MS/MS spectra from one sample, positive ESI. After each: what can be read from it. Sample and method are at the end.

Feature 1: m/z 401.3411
pico m/z 95.085, int. 7 (C7H11+)
pico m/z 109.101, int. 8 (C8H13+)
pico m/z 121.101, int. 5 (C9H13+)
pico m/z 123.116, int. 6 (C9H15+)
pico m/z 133.101, int. 8 (C10H13+)
pico m/z 135.116, int. 5 (C10H15+)
pico m/z 149.132, int. 4 (C11H17+)
pico m/z 157.101, int. 9 (C12H13+)
pico m/z 159.116, int. 5 (C12H15+)
pico m/z 171.118, int. 5
pico m/z 253.194, int. 5
pico m/z 275.236, int. 6 (C19H31O+)
pico m/z 289.251, int. 5 (C20H33O+)
pico m/z 341.283, int. 4 (C24H37O+ loss of C3H8O)
pico m/z 365.318, int. 23 (C27H41+ loss of 2 H2O)
pico m/z 369.278, int. 13
pico m/z 383.283, int. 12
pico m/z 383.329, int. 100 (C27H43O+ loss of H2O)
pico m/z 401.340, int. 24 (C27H45O2+ (precursor))
Annotation: Composition C27H45O2+; not identified further. Likely class: Steroids and steroid derivatives. Retention time: 11.0 min.

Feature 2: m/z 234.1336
pico m/z 70.065, int. 6 (C4H8N+)
pico m/z 88.075, int. 100 (C4H10NO+)
pico m/z 102.091, int. 5 (C5H12NO+)
pico m/z 106.086, int. 38 (C4H12NO2+)
pico m/z 128.070, int. 7 (C6H10NO2+)
pico m/z 129.054, int. 11 (C6H9O3+)
pico m/z 136.060, int. 5 (C4H10NO4+ loss of C6H10O)
pico m/z 146.117, int. 8 (C7H16NO2+ loss of C3H4O3)
pico m/z 151.038, int. 7
pico m/z 173.081, int. 44 (C8H13O4+ loss of C2H7NO)
pico m/z 188.071, int. 13
pico m/z 192.051, int. 6
pico m/z 198.112, int. 9 (C10H16NO3+ loss of 2 H2O)
pico m/z 206.044, int. 6
pico m/z 206.080, int. 10
pico m/z 206.117, int. 8
pico m/z 216.065, int. 10
pico m/z 216.101, int. 9
pico m/z 216.122, int. 55 (C10H18NO4+ loss of H2O)
pico m/z 234.130, int. 78 (C10H20NO5+ (precursor))
Annotation: C10H20NO5+; most likely C10H19NO5 as [M+H]+. No structure assigned. Retention time: 1.6 min.
Candidates for C10H19NO5 [M+H]+, with the chance of each: O=C(O)CCCCC(=O)OCCNCCO (in silico) (8%); 6-[bis(2-hydroxyethyl)amino]-6-oxohexanoic acid, O=C(O)CCCCC(=O)N(CCO)CCO (in silico) (4%); none of these (88%)

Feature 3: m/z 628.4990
pico m/z 57.069, int. 8 (C4H9+)
pico m/z 71.085, int. 18 (C5H11+)
pico m/z 73.064, int. 7 (C4H9O+)
pico m/z 85.101, int. 16 (C6H13+)
pico m/z 87.043, int. 5 (C4H7O2+)
pico m/z 89.059, int. 100 (C4H9O2+)
pico m/z 97.100, int. 6 (C7H13+)
pico m/z 107.070, int. 8 (C4H11O3+)
pico m/z 111.116, int. 4 (C8H15+)
pico m/z 117.091, int. 8 (C6H13O2+)
pico m/z 130.085, int. 6
pico m/z 133.085, int. 95 (C6H13O3+)
pico m/z 177.111, int. 24 (C8H17O4+)
Annotation: Composition C32H70NO10+; not identified further. Likely class: Organooxygen compounds. Retention time: 10.6 min.

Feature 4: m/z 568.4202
pico m/z 117.055, int. 2 (C5H9O3+)
pico m/z 170.117, int. 11 (C9H16NO2+)
pico m/z 200.237, int. 3 (C13H30N+)
pico m/z 212.165, int. 2
pico m/z 238.180, int. 3
pico m/z 280.228, int. 4
pico m/z 298.237, int. 7 (C17H32NO3+)
pico m/z 308.221, int. 4 (C18H30NO3+)
pico m/z 326.232, int. 18 (C18H32NO4+)
pico m/z 444.347, int. 2
pico m/z 462.356, int. 4 (C28H48NO4+)
pico m/z 480.367, int. 7 (C28H50NO5+ loss of C4H8O2)
pico m/z 488.363, int. 3
pico m/z 532.399, int. 12 (C32H54NO5+ loss of 2 H2O)
pico m/z 550.408, int. 47 (C32H56NO6+ loss of H2O)
pico m/z 551.411, int. 2
pico m/z 568.420, int. 100 (C32H58NO7+ (precursor))
Annotation: Tentative composition C32H58NO7+. Retention time: 8.0 min.

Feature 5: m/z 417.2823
pico m/z 147.117, int. 1 (C11H15+)
pico m/z 255.210, int. 4
pico m/z 256.213, int. 1
pico m/z 273.221, int. 12 (C19H29O+)
pico m/z 274.224, int. 2
pico m/z 417.281, int. 100 (C20H42NaO7+ (precursor))
Annotation: C20H42NaO7+; most likely C20H42O7 as [M+Na]+. No structure assigned. Likely class: Organooxygen compounds. This ion alone may not settle the call. Retention time: 8.6 min.

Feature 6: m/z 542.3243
pico m/z 73.064, int. 7 (C4H9O+)
pico m/z 104.107, int. 35 (C5H14NO+)
pico m/z 115.075, int. 8 (C6H11O2+)
pico m/z 117.054, int. 25 (C5H9O3+)
pico m/z 131.070, int. 14 (C6H11O3+)
pico m/z 145.086, int. 15 (C7H13O3+)
pico m/z 171.137, int. 15 (C10H19O2+)
pico m/z 184.073, int. 100 (C5H15NO4P+)
pico m/z 542.327, int. 8 (C28H49NO7P+ (precursor))
Annotation: lysophosphatidylcholine; LPC 20:5; C28H48NO7P; [M+H]+. Retention time: 8.8 min.

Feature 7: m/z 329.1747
pico m/z 97.067, int. 6
pico m/z 173.099, int. 6
pico m/z 201.090, int. 13 (C13H13O2+)
pico m/z 237.128, int. 7
pico m/z 241.122, int. 8 (C16H17O2+ loss of C4H8O2)
pico m/z 241.157, int. 6 (C17H21O+ loss of C3H4O3)
pico m/z 251.107, int. 8
pico m/z 251.143, int. 8 (C18H19O+ loss of C2H6O3)
pico m/z 255.098, int. 7
pico m/z 255.137, int. 11 (C17H19O2+ loss of C3H6O2)
pico m/z 269.078, int. 7
pico m/z 269.116, int. 17 (C17H17O3+ loss of C3H8O)
pico m/z 269.153, int. 20 (C18H21O2+ loss of C2H4O2)
pico m/z 279.138, int. 7
pico m/z 283.133, int. 8
pico m/z 283.170, int. 17
pico m/z 297.116, int. 12
pico m/z 297.148, int. 100 (C19H21O3+ loss of CH4O)
pico m/z 301.148, int. 7
pico m/z 311.127, int. 10
pico m/z 311.163, int. 19 (C20H23O3+ loss of H2O)
pico m/z 311.199, int. 7
Annotation: Composition C20H25O4+; not identified further. Retention time: 6.6 min.

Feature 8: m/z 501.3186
pico m/z 57.070, int. 13 (C4H9+)
pico m/z 71.085, int. 22 (C5H11+)
pico m/z 84.938, int. 12
pico m/z 85.101, int. 28 (C6H13+)
pico m/z 89.059, int. 73 (C4H9O2+)
pico m/z 94.104, int. 12
pico m/z 107.085, int. 13 (C8H11+)
pico m/z 117.046, int. 13
pico m/z 122.124, int. 12
pico m/z 124.999, int. 100 (C2H6O4P+)
pico m/z 133.086, int. 96 (C6H13O3+)
pico m/z 146.114, int. 12
pico m/z 160.934, int. 13
pico m/z 164.030, int. 15
pico m/z 169.026, int. 99 (C4H10O5P+)
pico m/z 202.808, int. 15
pico m/z 209.145, int. 12
pico m/z 213.052, int. 25 (C6H14O6P+)
pico m/z 257.076, int. 21
pico m/z 275.088, int. 19 (C8H20O8P+)
pico m/z 297.002, int. 12
pico m/z 319.114, int. 82 (C10H24O9P+)
Annotation: C23H50O9P+; most likely C23H49O9P as [M+H]+. No structure assigned. Likely class: Organic phosphoric acids and derivatives. Retention time: 9.4 min.
Candidates for C23H49O9P [M+H]+, with the chance of each: CCCCCCCCCCCCCOCCOCCOCCOCCOCCOP(=O)(O)O (20%); none of these (80%)

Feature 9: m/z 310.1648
pico m/z 88.039, int. 6 (C3H6NO2+)
pico m/z 149.096, int. 2 (C10H13O+)
pico m/z 164.093, int. 1
pico m/z 165.091, int. 4 (C10H13O2+)
pico m/z 191.106, int. 3 (C12H15O2+)
pico m/z 192.101, int. 3 (C11H14NO2+)
pico m/z 208.132, int. 2 (C12H18NO2+)
pico m/z 218.117, int. 2 (C13H16NO2+ loss of C3H8O3)
pico m/z 223.132, int. 2 (C13H19O3+ loss of C3H5NO2)
pico m/z 232.132, int. 2 (C14H18NO2+ loss of C2H6O3)
pico m/z 246.112, int. 2 (C14H16NO3+ loss of C2H8O2)
pico m/z 250.143, int. 12 (C14H20NO3+ loss of C2H4O2)
pico m/z 252.122, int. 7 (C13H18NO4+ loss of C3H6O)
pico m/z 264.121, int. 3 (C14H18NO4+ loss of C2H6O)
pico m/z 268.154, int. 2 (C14H22NO4+ loss of C2H2O)
pico m/z 274.105, int. 2
pico m/z 278.100, int. 2
pico m/z 292.055, int. 4
pico m/z 292.082, int. 3
pico m/z 292.117, int. 8
pico m/z 292.159, int. 3
pico m/z 310.164, int. 100 (C16H24NO5+ (precursor))
Annotation: Composition C16H24NO5+; not identified further. Retention time: 2.8 min.

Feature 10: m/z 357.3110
pico m/z 80.951, int. 5
pico m/z 89.074, int. 6
pico m/z 240.232, int. 100 (C15H30NO+)
pico m/z 283.096, int. 6
pico m/z 309.833, int. 5
pico m/z 325.106, int. 7
pico m/z 325.142, int. 23
Annotation: Composition C20H41N2O3+; not identified further. Retention time: 7.9 min.
Candidates, with the chance of each: CCCCCCCCCCCC(=O)NCCC[N+](C)(C)CC(=O)OC as [M]+ (12%); CCCCCCCCCCCCCNCC(=O)NC(C(=O)O)C(C)C as [M+H]+ (4%); none of these (84%)

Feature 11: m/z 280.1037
pico m/z 113.023, int. 4 (C5H5O3+)
pico m/z 136.062, int. 20 (C5H6N5+)
pico m/z 145.049, int. 2 (C6H9O4+)
pico m/z 188.056, int. 30 (C8H6N5O+ loss of C3H8O3)
pico m/z 206.067, int. 7 (C8H8N5O2+ loss of C3H6O2)
pico m/z 220.083, int. 45 (C9H10N5O2+ loss of C2H4O2)
pico m/z 221.086, int. 3
pico m/z 248.076, int. 14 (C10H10N5O3+ loss of CH4O)
pico m/z 262.107, int. 4
pico m/z 280.103, int. 100 (C11H14N5O4+ (precursor))
Annotation: C11H14N5O4+; most likely C11H13N5O4 as [M+H]+. No structure assigned. Likely class: Carboxylic acids and derivatives. Retention time: 2.9 min.
Candidates for C11H13N5O4 [M+H]+, with the chance of each: COC(=O)CC(Nc1ncnc2nc[nH]c12)C(=O)OC (in silico) (17%); none of these (83%)

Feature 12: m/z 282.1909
pico m/z 89.059, int. 10 (C4H9O2+)
pico m/z 98.060, int. 8
pico m/z 103.075, int. 55 (C5H11O2+)
pico m/z 117.054, int. 100 (C5H9O3+)
pico m/z 166.049, int. 10
pico m/z 204.102, int. 7
pico m/z 210.112, int. 9
pico m/z 222.076, int. 7
pico m/z 222.111, int. 25
pico m/z 223.111, int. 7
pico m/z 236.129, int. 14
pico m/z 236.166, int. 6
pico m/z 237.130, int. 16
pico m/z 250.070, int. 9
pico m/z 250.106, int. 27
pico m/z 250.144, int. 8
pico m/z 251.104, int. 9
pico m/z 255.140, int. 6
pico m/z 264.085, int. 6
pico m/z 264.124, int. 29
pico m/z 264.159, int. 23
pico m/z 265.121, int. 15
Annotation: C12H28NO6+; most likely C12H24O6 as [M+NH4]+. No structure assigned. Retention time: 3.5 min.
Candidates for C12H24O6 [M+NH4]+, with the chance of each: ethyl 3-[2-[2-(2-methoxyethoxy)ethoxy]ethoxy]propanoate, CCOC(=O)CCOCCOCCOCCOC (11%); none of these (89%)

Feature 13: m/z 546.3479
pico m/z 87.043, int. 35 (C4H7O2+)
pico m/z 89.059, int. 34 (C4H9O2+)
pico m/z 99.044, int. 41 (C5H7O2+)
pico m/z 111.004, int. 8
pico m/z 116.069, int. 8
pico m/z 117.054, int. 100 (C5H9O3+)
pico m/z 124.834, int. 7
pico m/z 131.070, int. 35 (C6H11O3+)
pico m/z 133.085, int. 37 (C6H13O3+)
pico m/z 161.080, int. 29 (C7H13O4+)
pico m/z 175.096, int. 7 (C8H15O4+)
pico m/z 182.152, int. 8
pico m/z 234.874, int. 8
pico m/z 238.105, int. 11
pico m/z 266.828, int. 8
pico m/z 279.346, int. 7
pico m/z 283.316, int. 11
pico m/z 412.853, int. 7
pico m/z 423.829, int. 7
pico m/z 443.159, int. 7
pico m/z 513.138, int. 7
pico m/z 514.197, int. 16
Annotation: C24H52NO12+; most likely C24H48O12 as [M+NH4]+. No structure assigned. Retention time: 4.6 min.
Candidates for C24H48O12 [M+NH4]+, with the chance of each: CCOCCOCCOCCOCCOCCOCCOCCOCCOCCOCCC(=O)OC (15%); CC(C)OC(=O)CCOCCOCCOCCOCCOCCOCCOCCOCCOCCO (in silico) (3%); none of these (82%)

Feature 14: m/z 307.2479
pico m/z 57.070, int. 9 (C4H9+)
pico m/z 59.049, int. 100 (C3H7O+)
pico m/z 95.085, int. 7 (C7H11+)
pico m/z 115.111, int. 22 (C7H15O+)
pico m/z 117.090, int. 20 (C6H13O2+)
pico m/z 173.153, int. 23 (C10H21O2+)
pico m/z 187.111, int. 8
pico m/z 215.106, int. 7
pico m/z 219.136, int. 9
pico m/z 221.116, int. 7
pico m/z 229.120, int. 9
pico m/z 233.152, int. 9
pico m/z 247.129, int. 18
pico m/z 247.167, int. 13
pico m/z 257.152, int. 8
pico m/z 261.184, int. 12
pico m/z 275.128, int. 12
pico m/z 275.161, int. 13
pico m/z 275.203, int. 10
pico m/z 279.144, int. 8
pico m/z 289.183, int. 13
pico m/z 289.218, int. 9
Annotation: C16H35O5+; most likely C16H34O5 as [M+H]+. No structure assigned. Likely class: Organooxygen compounds. Retention time: 8.2 min.
Candidates for C16H34O5 [M+H]+, with the chance of each: 3-[3-[3-(3-butoxypropoxy)propoxy]propoxy]propan-1-ol, CCCCOCCCOCCCOCCCOCCCO (22%); CCCCOCC(C)OCC(C)OCC(C)OCC(C)O (13%); none of these (65%)

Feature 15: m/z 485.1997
pico m/z 195.062, int. 13 (C8H12NaO4+)
pico m/z 209.078, int. 17 (C9H14NaO4+)
pico m/z 213.073, int. 15 (C8H14NaO5+)
pico m/z 281.098, int. 10 (C12H18NaO6+)
pico m/z 283.283, int. 3
pico m/z 295.114, int. 69 (C13H20NaO6+)
pico m/z 299.109, int. 50 (C12H20NaO7+)
pico m/z 381.151, int. 46 (C17H26NaO8+)
pico m/z 385.146, int. 16 (C16H26NaO9+)
pico m/z 485.200, int. 100 (C21H34NaO11+ (precursor))
Annotation: C21H34NaO11+; most likely C21H34O11 as [M+Na]+. No structure assigned. Likely class: Carboxylic acids and derivatives. Retention time: 7.5 min.
Candidates for C21H34O11 [M+Na]+, with the chance of each: COC(=O)CC(C)OC(=O)CC(C)OC(=O)CC(C)OC(=O)CC(C)OC(=O)CC(C)O (in silico) (23%); none of these (77%)

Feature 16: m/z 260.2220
pico m/z 88.075, int. 100 (C4H10NO+)
pico m/z 106.086, int. 26 (C4H12NO2+)
pico m/z 116.070, int. 16 (C5H10NO2+)
pico m/z 134.080, int. 12 (C5H12NO3+)
pico m/z 171.137, int. 10 (C10H19O2+ loss of C4H11NO)
pico m/z 199.169, int. 89 (C12H23O2+ loss of C2H7NO)
pico m/z 200.104, int. 9
pico m/z 216.056, int. 15
pico m/z 228.100, int. 9
pico m/z 240.056, int. 16
pico m/z 244.052, int. 15
pico m/z 245.096, int. 5
pico m/z 260.219, int. 43 (C14H30NO3+ (precursor))
Annotation: C14H30NO3+; most likely C14H29NO3 as [M+H]+. No structure assigned. Likely class: Fatty Acyls. Retention time: 6.9 min.
Candidates for C14H29NO3 [M+H]+, with the chance of each: N,N-bis(2-hydroxyethyl)decanamide, CCCCCCCCCC(=O)N(CCO)CCO (30%); 2-(2-hydroxyethylamino)ethyl decanoate, CCCCCCCCCC(=O)OCCNCCO (9%); none of these (61%)

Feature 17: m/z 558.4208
pico m/z 59.049, int. 17 (C3H7O+)
pico m/z 73.064, int. 17 (C4H9O+)
pico m/z 83.085, int. 4 (C6H11+)
pico m/z 111.080, int. 5 (C7H11O+)
pico m/z 117.054, int. 100 (C5H9O3+)
pico m/z 117.090, int. 18 (C6H13O2+)
pico m/z 131.070, int. 53 (C6H11O3+)
pico m/z 143.106, int. 20 (C8H15O2+)
pico m/z 145.085, int. 23 (C7H13O3+)
pico m/z 161.080, int. 10 (C7H13O4+)
pico m/z 340.202, int. 12
Annotation: C27H60NO10+; most likely C27H56O10 as [M+NH4]+. No structure assigned. Likely class: Organooxygen compounds. Retention time: 7.7 min.
Candidates for C27H56O10 [M+NH4]+, with the chance of each: PPG (9), CC(O)COC(C)COC(C)COC(C)COC(C)COC(C)COC(C)COC(C)COC(C)CO (18%); none of these (82%)

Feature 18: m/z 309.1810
pico m/z 83.085, int. 6 (C6H11+)
pico m/z 126.091, int. 74 (C7H12NO+)
pico m/z 137.046, int. 4
pico m/z 166.086, int. 23 (C9H12NO2+)
pico m/z 174.058, int. 7
pico m/z 185.136, int. 12
pico m/z 186.139, int. 15 (C14H18+•)
pico m/z 187.142, int. 11
pico m/z 203.105, int. 5 (C13H15O2+)
pico m/z 217.121, int. 4 (C14H17O2+ loss of C2H8N2O2)
pico m/z 231.100, int. 5 (C14H15O3+ loss of C2H10N2O)
pico m/z 245.116, int. 5 (C15H17O3+ loss of CH8N2O)
pico m/z 249.111, int. 4 (C14H17O4+ loss of C2H8N2)
pico m/z 249.124, int. 5
pico m/z 263.121, int. 5
pico m/z 273.109, int. 4
pico m/z 277.116, int. 11
pico m/z 277.156, int. 5
pico m/z 281.117, int. 4
pico m/z 291.124, int. 7
pico m/z 291.169, int. 71 (C16H23N2O3+ loss of H2O)
pico m/z 309.179, int. 100 (C16H25N2O4+ (precursor))
Annotation: Composition C16H25N2O4+; not identified further. Retention time: 4.3 min.

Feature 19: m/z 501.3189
pico m/z 57.070, int. 15 (C4H9+)
pico m/z 71.085, int. 19 (C5H11+)
pico m/z 89.059, int. 47 (C4H9O2+)
pico m/z 109.953, int. 12
pico m/z 113.953, int. 13
pico m/z 124.999, int. 98 (C2H6O4P+)
pico m/z 125.890, int. 11
pico m/z 133.085, int. 70 (C6H13O3+)
pico m/z 157.843, int. 11
pico m/z 160.178, int. 12
pico m/z 169.025, int. 100 (C4H10O5P+)
pico m/z 173.132, int. 10 (C13H17+)
pico m/z 190.183, int. 11
pico m/z 213.051, int. 18 (C6H14O6P+)
pico m/z 231.063, int. 21
pico m/z 260.962, int. 13
pico m/z 301.163, int. 12
pico m/z 319.114, int. 90 (C10H24O9P+)
pico m/z 410.478, int. 12
pico m/z 423.917, int. 12
pico m/z 459.225, int. 11
pico m/z 461.422, int. 11
Annotation: C23H50O9P+; most likely C23H49O9P as [M+H]+. No structure assigned. Likely class: Organic phosphoric acids and derivatives. Retention time: 9.8 min.
Candidates for C23H49O9P [M+H]+, with the chance of each: CCCCCCCCCCCCCOCCOCCOCCOCCOCCOP(=O)(O)O (20%); none of these (80%)

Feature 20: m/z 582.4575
pico m/z 71.086, int. 4 (C5H11+)
pico m/z 85.101, int. 4 (C6H13+)
pico m/z 89.059, int. 19 (C4H9O2+)
pico m/z 117.055, int. 4 (C5H9O3+)
pico m/z 133.085, int. 16 (C6H13O3+)
pico m/z 283.262, int. 100 (C18H35O2+)
pico m/z 550.249, int. 4
Annotation: C30H64NO9+; most likely C30H60O9 as [M+NH4]+. No structure assigned. Retention time: 10.8 min.
Candidates for C30H60O9 [M+NH4]+, with the chance of each: CCCCCCCCCCCCCCCC(=O)OCCOCCOCCOCCOCCOCCOCCO (52%); none of these (48%)

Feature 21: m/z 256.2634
pico m/z 88.075, int. 1 (C4H10NO+)
pico m/z 102.091, int. 1 (C5H12NO+)
pico m/z 256.263, int. 100 (C16H34NO+ (precursor))
Annotation: C16H34NO+; most likely C16H33NO as [M+H]+. No structure assigned. Likely class: Fatty Acyls. Retention time: 10.5 min.
Candidates for C16H33NO [M+H]+, with the chance of each: Palmitamide, CCCCCCCCCCCCCCCC(N)=O (46%); none of these (54%)

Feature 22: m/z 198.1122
pico m/z 124.075, int. 73 (C7H10NO+ loss of C3H6O2)
pico m/z 138.091, int. 15 (C8H12NO+ loss of C2H4O2)
pico m/z 166.086, int. 16 (C9H12NO2+ loss of CH4O)
pico m/z 198.112, int. 100 (C10H16NO3+ (precursor))
Annotation: C10H16NO3+; most likely C10H15NO3 as [M+H]+. No structure assigned. Retention time: 4.4 min.

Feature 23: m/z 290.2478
pico m/z 138.127, int. 11 (C9H16N+)
pico m/z 281.038, int. 1
pico m/z 290.247, int. 100 (C19H32NO+ (precursor))
Annotation: Composition C19H32NO+; not identified further. Retention time: 6.2 min.

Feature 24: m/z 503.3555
pico m/z 57.070, int. 1 (C4H9+)
pico m/z 71.085, int. 2 (C5H11+)
pico m/z 85.101, int. 2 (C6H13+)
pico m/z 89.059, int. 7 (C4H9O2+)
pico m/z 90.063, int. 1
pico m/z 124.999, int. 10
pico m/z 126.003, int. 1
pico m/z 133.086, int. 9 (C6H13O3+)
pico m/z 134.089, int. 3
pico m/z 169.026, int. 8
pico m/z 170.029, int. 2
pico m/z 177.112, int. 1 (C8H17O4+)
pico m/z 187.036, int. 1
pico m/z 213.052, int. 2
pico m/z 231.062, int. 1
pico m/z 257.079, int. 1
pico m/z 258.081, int. 1
pico m/z 275.088, int. 1
pico m/z 319.114, int. 6
pico m/z 320.118, int. 5
pico m/z 321.119, int. 2
pico m/z 503.354, int. 100 (C25H52NaO8+ (precursor))
Annotation: C25H52NaO8+; most likely C25H52O8 as [M+Na]+. No structure assigned. Likely class: Organooxygen compounds. This ion alone may not settle the call. Retention time: 9.5 min.

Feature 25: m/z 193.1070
pico m/z 59.049, int. 18 (C3H7O+)
pico m/z 103.075, int. 7 (C5H11O2+ loss of C3H6O3)
pico m/z 117.054, int. 100 (C5H9O3+ loss of C3H8O2)
Annotation: C8H17O5+; most likely C8H16O5 as [M+H]+. No structure assigned. Retention time: 3.1 min.
Candidates for C8H16O5 [M+H]+, with the chance of each: 2-(2-methoxyethoxy)ethyl 2-methoxyacetate, COCCOCCOC(=O)COC (9%); 2-(2-methoxyethoxy)ethyl 2-hydroxypropanoate, COCCOCCOC(=O)C(C)O (4%); none of these (87%)

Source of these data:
Source given for the study: environmental samples
Instrument: LTQ Orbitrap Elite
Extract: PPL solid-phase extraction
Material: seawater or river water
Method: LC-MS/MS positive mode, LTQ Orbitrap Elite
Site: Imperial Beach
Latitude and longitude as deposited: 32.58 N, 117.14 W
Setting: pier ocean water
Title: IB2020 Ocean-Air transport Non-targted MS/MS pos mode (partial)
